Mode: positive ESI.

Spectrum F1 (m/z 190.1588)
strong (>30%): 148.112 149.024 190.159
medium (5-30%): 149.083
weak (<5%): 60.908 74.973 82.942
Composition C13H20N+; not identified further. Retention 7.9 min.
Candidates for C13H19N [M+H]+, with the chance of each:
  0.04 3,3-dimethyl-6-propan-2-yl-1,2-dihydroindole, CC(C)c1ccc2c(c1)NCC2(C)C
  0.04 2-methyl-8-propan-2-yl-1,2,3,4-tetrahydroquinoline, CC1CCc2cccc(C(C)C)c2N1
  0.04 3,3-dimethyl-7-propan-2-yl-1,2-dihydroindole, CC(C)c1cccc2c1NCC2(C)C
  0.88 other

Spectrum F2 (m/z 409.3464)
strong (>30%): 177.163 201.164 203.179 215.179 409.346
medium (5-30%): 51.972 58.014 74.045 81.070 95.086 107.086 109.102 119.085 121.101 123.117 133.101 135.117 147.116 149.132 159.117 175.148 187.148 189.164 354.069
Composition C29H45O+; not identified further. Retention 8.0 min.

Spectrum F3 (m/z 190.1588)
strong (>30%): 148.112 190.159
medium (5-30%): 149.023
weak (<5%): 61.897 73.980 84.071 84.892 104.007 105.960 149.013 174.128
Composition C13H20N+; not identified further. Retention 8.4 min.
Candidates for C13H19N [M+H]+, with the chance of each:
  0.04 3,3-dimethyl-6-propan-2-yl-1,2-dihydroindole, CC(C)c1ccc2c(c1)NCC2(C)C
  0.04 2-methyl-8-propan-2-yl-1,2,3,4-tetrahydroquinoline, CC1CCc2cccc(C(C)C)c2N1
  0.04 3,3-dimethyl-7-propan-2-yl-1,2-dihydroindole, CC(C)c1cccc2c1NCC2(C)C
  0.88 other

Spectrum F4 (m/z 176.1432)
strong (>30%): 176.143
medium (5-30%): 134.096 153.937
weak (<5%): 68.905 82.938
Composition C12H18N+; not identified further. Retention 8.4 min.

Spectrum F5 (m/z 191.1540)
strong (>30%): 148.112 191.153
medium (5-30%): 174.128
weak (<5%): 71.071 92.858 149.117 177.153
Ion C12H19N2+, likely [M+H]+ of C12H18N2; structure open. Retention 8.8 min.

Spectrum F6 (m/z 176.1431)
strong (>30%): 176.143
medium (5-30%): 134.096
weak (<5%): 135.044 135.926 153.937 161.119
Composition C12H18N+; not identified further. Retention 9.0 min.

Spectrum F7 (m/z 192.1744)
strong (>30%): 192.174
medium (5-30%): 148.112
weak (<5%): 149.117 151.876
Composition C13H22N+; not identified further. Retention 9.3 min.

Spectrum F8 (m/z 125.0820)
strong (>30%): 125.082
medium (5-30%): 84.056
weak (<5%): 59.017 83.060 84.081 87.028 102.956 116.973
Composition C5H9N4+; not identified further. Retention 10.9 min.

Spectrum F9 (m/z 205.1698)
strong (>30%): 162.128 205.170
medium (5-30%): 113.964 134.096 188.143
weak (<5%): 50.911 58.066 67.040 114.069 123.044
Ion C13H21N2+, likely [M+H]+ of C13H20N2; structure open. Retention 11.7 min.
Candidates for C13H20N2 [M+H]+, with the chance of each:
  0.09 1-(3,5-dimethylphenyl)-1,4-diazepane, Cc1cc(C)cc(N2CCCNCC2)c1
  0.05 1-(2,6-dimethylphenyl)-1,4-diazepane, Cc1cccc(C)c1N1CCCNCC1
  0.05 1-(3,4-dimethylphenyl)-1,4-diazepane, Cc1ccc(N2CCCNCC2)cc1C
  0.81 other

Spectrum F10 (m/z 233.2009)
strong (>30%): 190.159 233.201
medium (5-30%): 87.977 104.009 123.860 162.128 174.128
Composition C15H25N2+; not identified further. Retention 11.7 min.

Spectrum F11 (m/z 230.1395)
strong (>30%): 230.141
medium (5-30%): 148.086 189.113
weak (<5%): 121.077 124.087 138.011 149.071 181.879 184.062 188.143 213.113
Composition C12H16N5+; not identified further. Class: Diazines. Retention 11.8 min.

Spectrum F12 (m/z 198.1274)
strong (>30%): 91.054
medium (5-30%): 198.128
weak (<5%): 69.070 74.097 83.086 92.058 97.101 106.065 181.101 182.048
Composition C14H16N+; not identified further. Class: Benzene and substituted derivatives. Retention 11.8 min.

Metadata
Source: Rattus
Instrument: Q Exactive
Study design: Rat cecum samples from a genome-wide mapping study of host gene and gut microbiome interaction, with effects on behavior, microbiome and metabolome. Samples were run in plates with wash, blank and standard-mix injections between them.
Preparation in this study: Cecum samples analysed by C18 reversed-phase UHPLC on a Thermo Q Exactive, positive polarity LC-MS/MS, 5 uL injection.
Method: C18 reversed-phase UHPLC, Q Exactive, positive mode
Material: cecum
Study: SEED - Rat Cecum
